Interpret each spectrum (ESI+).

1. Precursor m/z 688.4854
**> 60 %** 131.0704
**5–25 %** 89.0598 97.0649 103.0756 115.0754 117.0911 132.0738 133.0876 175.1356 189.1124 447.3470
Peaks explained: 131.0704 C6H11O3+, 117.0911 C6H13O2+, 115.0754 C6H11O2+, 103.0756 C5H11O2+. C33H70NO13+; most likely C33H66O13 as [M+NH4]+. No structure assigned. Observed at 290 s.
Chance of each structure for C33H66O13 [M+NH4]+: CC(O)COC(C)COC(C)COC(C)COC(C)COC(C)COC(C)COC(C)COC(C)COC(C)COC(C)C(=O)O (in silico) (12%) | CC(O)COC(C)COC(C)COC(C)COC(C)COC(C)COC(C)COC(C)COC(C)COC(C)COCCC(=O)O (6%) | not listed (82%)

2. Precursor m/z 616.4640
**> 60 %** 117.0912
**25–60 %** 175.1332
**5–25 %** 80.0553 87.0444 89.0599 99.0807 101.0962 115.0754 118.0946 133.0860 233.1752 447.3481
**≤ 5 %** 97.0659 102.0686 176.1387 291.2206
Fragments: 175.1332 C9H19O3+, 117.0912 C6H13O2+. [M+NH4]+ of C30H62O11: PPG (10), CC(O)COC(C)COC(C)COC(C)COC(C)COC(C)COC(C)COC(C)COC(C)COC(C)CO, or an isomer much like it. Class: Organooxygen compounds. Observed at 274 s.
Chance of each structure for C30H62O11 [M+NH4]+: PPG (10), CC(O)COC(C)COC(C)COC(C)COC(C)COC(C)COC(C)COC(C)COC(C)COC(C)CO (46%) | CC(O)COC(C)COC(C)COC(C)COC(C)COCC(C)OCC(C)OCC(C)OCC(C)OCC(C)O (10%) | not listed (44%)

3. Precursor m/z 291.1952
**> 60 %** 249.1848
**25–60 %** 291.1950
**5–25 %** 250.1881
Composition C18H27O3+; not identified further. Observed at 305 s.

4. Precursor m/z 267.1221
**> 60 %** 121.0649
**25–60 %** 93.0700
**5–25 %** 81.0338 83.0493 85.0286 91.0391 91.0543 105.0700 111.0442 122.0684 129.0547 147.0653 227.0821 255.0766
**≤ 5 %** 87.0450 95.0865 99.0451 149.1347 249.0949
Main product ions: 121.0649 C8H9O+, 111.0442 C6H7O2+, 93.0700 C7H9+. Composition C14H19O5+; not identified further. Observed at 267 s.

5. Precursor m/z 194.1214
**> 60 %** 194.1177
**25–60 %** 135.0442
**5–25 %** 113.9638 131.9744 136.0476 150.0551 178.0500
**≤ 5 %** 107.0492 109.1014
Unassigned. Observed at 280 s.

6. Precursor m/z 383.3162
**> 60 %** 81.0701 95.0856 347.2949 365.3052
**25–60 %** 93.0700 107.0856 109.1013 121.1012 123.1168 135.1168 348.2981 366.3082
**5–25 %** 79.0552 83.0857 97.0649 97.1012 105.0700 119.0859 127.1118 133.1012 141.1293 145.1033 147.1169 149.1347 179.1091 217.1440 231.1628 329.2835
Main product ions: 365.3052 C23H41O3+, 347.2949 C23H39O2+, 95.0856 C7H11+, 81.0701 C6H9+. C23H43O4+; most likely C23H42O4 as [M+H]+. No structure assigned. Observed at 270 s.

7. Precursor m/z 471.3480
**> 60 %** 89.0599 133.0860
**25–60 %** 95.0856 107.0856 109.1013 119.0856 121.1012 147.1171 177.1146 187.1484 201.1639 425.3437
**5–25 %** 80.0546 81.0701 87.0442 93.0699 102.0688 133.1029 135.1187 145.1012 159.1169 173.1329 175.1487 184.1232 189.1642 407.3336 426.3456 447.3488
Main product ions: 425.3437 C29H45O2+, 119.0856 C9H11+, 95.0856 C7H11+. C30H47O4+; most likely C30H46O4 as [M+H]+. No structure assigned. Observed at 269 s.

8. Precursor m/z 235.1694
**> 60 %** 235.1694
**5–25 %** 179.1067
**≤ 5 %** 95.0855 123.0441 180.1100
Fragment formulas: 179.1067 C11H15O2+, 123.0441 C7H7O2+, 95.0855 C7H11+. Composition C15H23O2+; not identified further. Observed at 312 s.

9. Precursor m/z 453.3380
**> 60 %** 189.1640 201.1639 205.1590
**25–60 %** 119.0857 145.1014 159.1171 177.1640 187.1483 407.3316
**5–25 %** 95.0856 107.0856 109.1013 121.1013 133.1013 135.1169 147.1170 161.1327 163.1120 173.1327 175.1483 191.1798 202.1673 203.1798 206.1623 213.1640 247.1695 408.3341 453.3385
Fragment formulas: 205.1590 C14H21O+, 201.1639 C15H21+. Composition C30H45O3+; not identified further. Observed at 288 s.

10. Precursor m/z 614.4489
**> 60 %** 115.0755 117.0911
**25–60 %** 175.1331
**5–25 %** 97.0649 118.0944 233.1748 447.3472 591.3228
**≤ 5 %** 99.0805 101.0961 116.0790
Peaks explained: 175.1331 C9H19O3+, 117.0911 C6H13O2+, 115.0755 C6H11O2+, 97.0649 C6H9O+. C30H64NO11+; most likely C30H60O11 as [M+NH4]+. No structure assigned. Observed at 276 s.
Chance of each structure for C30H60O11 [M+NH4]+: CC(O)COC(C)COC(C)COC(C)COC(C)COC(C)COC(C)COC(C)COC(C)COCC1CO1 (in silico) (14%) | CC(CO)OCC(C)OCC(C)OCC(C)OCC(C)OCC(C)OCC(C)OCC(C)OCC(C)OCC1CO1 (in silico) (3%) | not listed (83%)

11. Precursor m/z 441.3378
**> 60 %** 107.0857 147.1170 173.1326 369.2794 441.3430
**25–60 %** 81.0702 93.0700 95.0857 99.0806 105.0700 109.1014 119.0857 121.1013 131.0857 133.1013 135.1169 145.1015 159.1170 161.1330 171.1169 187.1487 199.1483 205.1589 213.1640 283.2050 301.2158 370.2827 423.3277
Fragment formulas: 423.3277 C29H43O2+, 369.2794 C25H37O2+, 173.1326 C13H17+, 147.1170 C11H15+, 119.0857 C9H11+, 107.0857 C8H11+. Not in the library, but it fragments like 9-acetyl-17-hydroxy-10,14-dimethyl-20-oxahexacyclo[11.9.0.0<2,10>.0<4,9>.0<14, 19>.0<19,21>]docosane (CC(=O)C12CCCCC1CC1C3CC4OC45CC(O)CCC5(C)C3CCC12C) offset by +54.0470 = +C4H6. Likely C29H44O3, observed as [M+H]+. The link is tentative. Observed at 276 s.

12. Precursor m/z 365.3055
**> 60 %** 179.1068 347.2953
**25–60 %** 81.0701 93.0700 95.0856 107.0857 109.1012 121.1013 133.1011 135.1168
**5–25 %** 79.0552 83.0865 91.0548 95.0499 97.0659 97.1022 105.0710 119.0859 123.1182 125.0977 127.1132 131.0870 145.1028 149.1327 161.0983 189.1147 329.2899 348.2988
Fragment formulas: 347.2953 C23H39O2+, 179.1068 C11H15O2+, 95.0856 C7H11+, 81.0701 C6H9+. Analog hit: FA 20:2 | [M+H]+ | delta +56.0262 | +C3H4O. That gives C23H40O3 ([M+H]+). The scaffold is a hypothesis. Co-elutes with scan 6, which gives this ion as a fragment: possibly formed in the source. Observed at 271 s.

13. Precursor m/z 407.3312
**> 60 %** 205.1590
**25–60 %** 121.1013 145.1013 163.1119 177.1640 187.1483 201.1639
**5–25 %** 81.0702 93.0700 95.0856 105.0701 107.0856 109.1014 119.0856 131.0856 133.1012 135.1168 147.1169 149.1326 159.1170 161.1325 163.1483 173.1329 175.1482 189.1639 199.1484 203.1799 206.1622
Main product ions: 205.1590 C14H21O+, 201.1639 C15H21+, 187.1483 C14H19+. Composition C29H43O+; not identified further. Observed at 287 s.

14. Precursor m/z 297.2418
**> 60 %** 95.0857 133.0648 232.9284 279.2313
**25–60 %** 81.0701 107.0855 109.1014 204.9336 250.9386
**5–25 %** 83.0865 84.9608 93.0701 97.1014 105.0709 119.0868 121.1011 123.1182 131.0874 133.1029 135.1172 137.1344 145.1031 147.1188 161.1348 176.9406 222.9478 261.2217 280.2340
Assigned ions: 133.0648 C9H9O+, 95.0857 C7H11+. Composition C18H33O3+; not identified further. Observed at 280 s.

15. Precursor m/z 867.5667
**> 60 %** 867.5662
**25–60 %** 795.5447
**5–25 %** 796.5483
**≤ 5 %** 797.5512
No annotation. Observed at 310 s.

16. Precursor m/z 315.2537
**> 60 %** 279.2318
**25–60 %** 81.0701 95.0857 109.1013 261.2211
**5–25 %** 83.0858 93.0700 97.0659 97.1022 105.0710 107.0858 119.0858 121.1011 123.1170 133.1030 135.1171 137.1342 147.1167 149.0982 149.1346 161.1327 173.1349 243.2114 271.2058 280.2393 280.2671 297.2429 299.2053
Main product ions: 279.2318 C18H31O2+, 261.2211 C18H29O+, 135.1171 C10H15+, 109.1013 C8H13+, 95.0857 C7H11+, 81.0701 C6H9+. C18H35O4+; most likely C18H34O4 as [M+H]+. No structure assigned. Observed at 280 s.
Chance of each structure for C18H34O4 [M+H]+: 18-hydroxy-(9,10)-epoxy-octadecanoate, O=C(O)CCCCCCCC1OC1CCCCCCCCO (10%) | not listed (90%)

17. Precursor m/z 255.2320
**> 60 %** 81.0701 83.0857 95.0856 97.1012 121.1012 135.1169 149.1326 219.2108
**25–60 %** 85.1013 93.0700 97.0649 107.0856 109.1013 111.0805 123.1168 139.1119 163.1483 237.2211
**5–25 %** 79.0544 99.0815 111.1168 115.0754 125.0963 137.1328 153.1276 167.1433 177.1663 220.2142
Assigned ions: 219.2108 C16H27+, 135.1169 C10H15+, 97.1012 C7H13+, 95.0856 C7H11+, 83.0857 C6H11+, 81.0701 C6H9+. Composition C16H31O2+; not identified further. Observed at 308 s.

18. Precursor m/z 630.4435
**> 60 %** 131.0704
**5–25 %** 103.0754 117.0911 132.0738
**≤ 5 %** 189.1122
Assigned ions: 131.0704 C6H11O3+, 117.0911 C6H13O2+, 103.0754 C5H11O2+. C30H64NO12+; most likely C30H60O12 as [M+NH4]+. No structure assigned. Observed at 269 s.
Chance of each structure for C30H60O12 [M+NH4]+: CC(O)COC(C)COC(C)COC(C)COC(C)COC(C)COC(C)COC(C)COC(C)COC(C)C(=O)O (in silico) (9%) | CC(O)COC(C)COC(C)COC(C)COC(C)COC(C)COC(C)COC(C)COC(C)COCCC(=O)O (6%) | not listed (85%)

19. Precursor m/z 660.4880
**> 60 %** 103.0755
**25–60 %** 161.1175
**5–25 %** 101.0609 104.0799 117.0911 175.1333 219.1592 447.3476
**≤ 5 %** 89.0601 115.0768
Peaks explained: 219.1592 C11H23O4+, 161.1175 C8H17O3+, 117.0911 C6H13O2+, 103.0755 C5H11O2+. C32H70NO12+; most likely C32H66O12 as [M+NH4]+. No structure assigned. Class: Organooxygen compounds. Observed at 267 s.
Chance of each structure for C32H66O12 [M+NH4]+: CC(O)COC(C)COC(C)COC(C)COC(C)COC(C)COC(C)COC(C)COC(C)COC(C)COCCO (in silico) (8%) | CC(CO)OCC(C)OCC(C)OCC(C)OCC(C)OCC(C)OCC(C)OCC(C)OCC(C)OCC(C)OCCO (in silico) (4%) | CCOCC(O)COC(C)COC(C)COC(C)COC(C)COC(C)COC(C)COC(C)COC(C)COC(C)CO (4%) | COCCOCCOC(C)COC(C)COC(C)COC(C)COC(C)COC(C)COC(C)COC(C)COCCOC (in silico) (3%) | not listed (81%)

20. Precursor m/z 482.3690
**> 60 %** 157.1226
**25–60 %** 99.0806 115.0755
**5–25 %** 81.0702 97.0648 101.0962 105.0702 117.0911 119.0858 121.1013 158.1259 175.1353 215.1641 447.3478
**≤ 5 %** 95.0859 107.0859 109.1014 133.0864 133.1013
Fragments: 157.1226 C9H17O2+, 115.0755 C6H11O2+, 99.0806 C6H11O+. C24H52NO8+; most likely C24H48O8 as [M+NH4]+. No structure assigned. Observed at 289 s.

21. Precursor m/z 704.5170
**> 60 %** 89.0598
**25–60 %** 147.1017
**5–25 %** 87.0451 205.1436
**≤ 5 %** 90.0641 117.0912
Assigned ions: 205.1436 C10H21O4+, 147.1017 C7H15O3+, 89.0598 C4H9O2+. C34H74NO13+; most likely C34H70O13 as [M+NH4]+. No structure assigned. Class: Organooxygen compounds. Observed at 269 s.

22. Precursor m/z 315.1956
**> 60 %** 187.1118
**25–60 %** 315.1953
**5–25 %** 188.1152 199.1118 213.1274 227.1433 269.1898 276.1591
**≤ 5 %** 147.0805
Losses: CH2O2 (formic acid (or H2O + CO)) to 269.1898, C4H8O2 (C4H8O2) to 227.1433. 1,4a-dimethyl-9-oxo-7-propan-2-yl-3,4,10,10a-tetrahydro-2H-phenanthrene-1-carboxylic acid, C20H26O3, [M+H]+, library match (level 2). SMILES CC(C)c1ccc2c(c1)C(=O)CC1C(C)(C(=O)O)CCCC21C. Observed at 306 s.

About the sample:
Organism: Zea mays with Bacillus subtilis
Mass spectrometer: Q-Exactive
Preparation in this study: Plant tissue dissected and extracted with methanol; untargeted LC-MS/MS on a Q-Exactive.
Extract: methanol
Treatment: Bacillus subtilis inoculation
Material: corn plant tissue
Data set: Corn-Bacillus Interaction V
Tags: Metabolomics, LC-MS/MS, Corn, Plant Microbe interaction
